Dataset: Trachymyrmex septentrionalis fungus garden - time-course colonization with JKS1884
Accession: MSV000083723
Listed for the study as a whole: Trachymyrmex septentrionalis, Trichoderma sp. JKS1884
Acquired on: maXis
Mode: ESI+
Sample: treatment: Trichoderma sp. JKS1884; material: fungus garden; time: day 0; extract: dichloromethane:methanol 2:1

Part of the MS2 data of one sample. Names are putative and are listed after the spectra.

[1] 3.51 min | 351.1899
[105.0727, 6]
[130.0666, 4] C9H8N+
[132.0817, 46] C9H10N+
[135.0825, 4]
[192.1021, 100] C11H14NO2+ (C7H13NO3 lost)
[193.1055, 12]
[2] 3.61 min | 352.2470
[114.1304, 10]
[132.0824, 15] C9H10N+
[145.1044, 4]
[192.1029, 100] C11H14NO2+ (C9H20O2 lost)
[193.1046, 14]
[289.2109, 5]
[3] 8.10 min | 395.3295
[157.1017, 42] C12H13+
[159.1175, 28] C12H15+
[169.1028, 29] C13H13+
[183.1180, 39] C14H15+
[185.1323, 35] C14H17+
[197.1322, 41] C15H17+ (C13H26O lost)
[199.1492, 57] C15H19+ (C13H24O lost)
[211.1484, 100] C16H19+ (C12H24O lost)
[213.1624, 35]
[223.1478, 28] C17H19+ (C11H24O lost)
[225.1649, 34] C17H21+ (C11H22O lost)
[251.1792, 63] C19H23+ (C9H20O lost)
[253.1948, 43] C19H25+ (C9H18O lost)
[377.3177, 29]
[4] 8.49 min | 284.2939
[97.1043, 3]
[98.0959, 2] C6H12N+ (C12H26O lost)
[109.1033, 2]
[111.1161, 1]
[126.1189, 2]
[154.1447, 1]
[154.1717, 2]
[197.1422, 1]
[200.1083, 1]
[240.2717, 1]
[266.2850, 15] C18H36N+ (H2O lost)
[267.2906, 2]
[282.2762, 2]
[284.2946, 100] C18H38NO+ precursor
[5] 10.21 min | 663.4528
[383.1393, 8]
[439.2030, 34] C26H32O4P+
[440.2068, 9]
[495.2652, 100] C30H40O4P+ (C12H24 lost)
[496.2675, 30]
[497.2707, 5]
[551.3289, 57] C34H48O4P+ (C8H16 lost)
[552.3337, 21]
[553.3319, 5]
[607.3889, 24]
[608.3928, 10]
[663.4529, 6] C42H64O4P+ precursor
[6] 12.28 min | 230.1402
[107.0617, 19] C6H7N2+ (C6H9N3 lost)
[108.0649, 2]
[124.0881, 37] C6H10N3+ (C6H6N2 lost)
[125.0925, 5]
[131.0640, 3]
[148.0877, 35] C8H10N3+ (C4H6N2 lost)
[149.0829, 19] C7H9N4+ (C5H7N lost)
[172.0862, 11]
[189.1138, 18] C10H13N4+ (C2H3N lost)
[190.0914, 2]
[190.1136, 3]
[230.1397, 100] C12H16N5+ precursor
[7] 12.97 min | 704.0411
[121.9674, 5]
[428.9435, 7]
[518.6954, 5]
[566.8751, 6]
[596.8337, 7]
[602.0255, 42]
[603.0282, 7]
[610.6639, 6]
[622.0239, 20]
[623.0355, 7]
[644.0071, 100] C16H17ClF2N3O20+ (C3H5F lost)
[645.0209, 12]
[674.6674, 6]
[694.9320, 6]

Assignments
1 (351.1899): Ion C18H27N2O5+, likely [M+H]+ of C18H26N2O5; structure open. Class: Carboxylic acids and derivatives. Confidence 0.93.
Candidates for C18H26N2O5 [M+H]+, with the chance of each: CC(C)CC(NC(=O)C(Cc1ccccc1)NCCC(=O)O)C(=O)O, p=37%; none of these, p=63%
2 (352.2470): The ion is C20H34NO4+. Confidence 0.94.
3 (395.3295): The ion is C28H43O+. Class: Steroids and steroid derivatives. Confidence 1.00.
4 (284.2939): Ion C18H38NO+, likely [M+H]+ of C18H37NO; structure open.
5 (663.4528): Putatively Tris(2,4-di-tert-butylphenyl)phosphate (C42H63O4P, [M+H]+): CC(C)(C)c1ccc(OP(=O)(Oc2ccc(C(C)(C)C)cc2C(C)(C)C)Oc2ccc(C(C)(C)C)cc2C(C)(C)C)c(C(C)(C)C)c1
6 (230.1402): The ion is C12H16N5+. Class: Diazines. Confidence 1.00.
7 (704.0411): C19H22ClF3N3O20+ fits the precursor and fragments; [M+H]+ of C19H21ClF3N3O20. Structure not assigned.
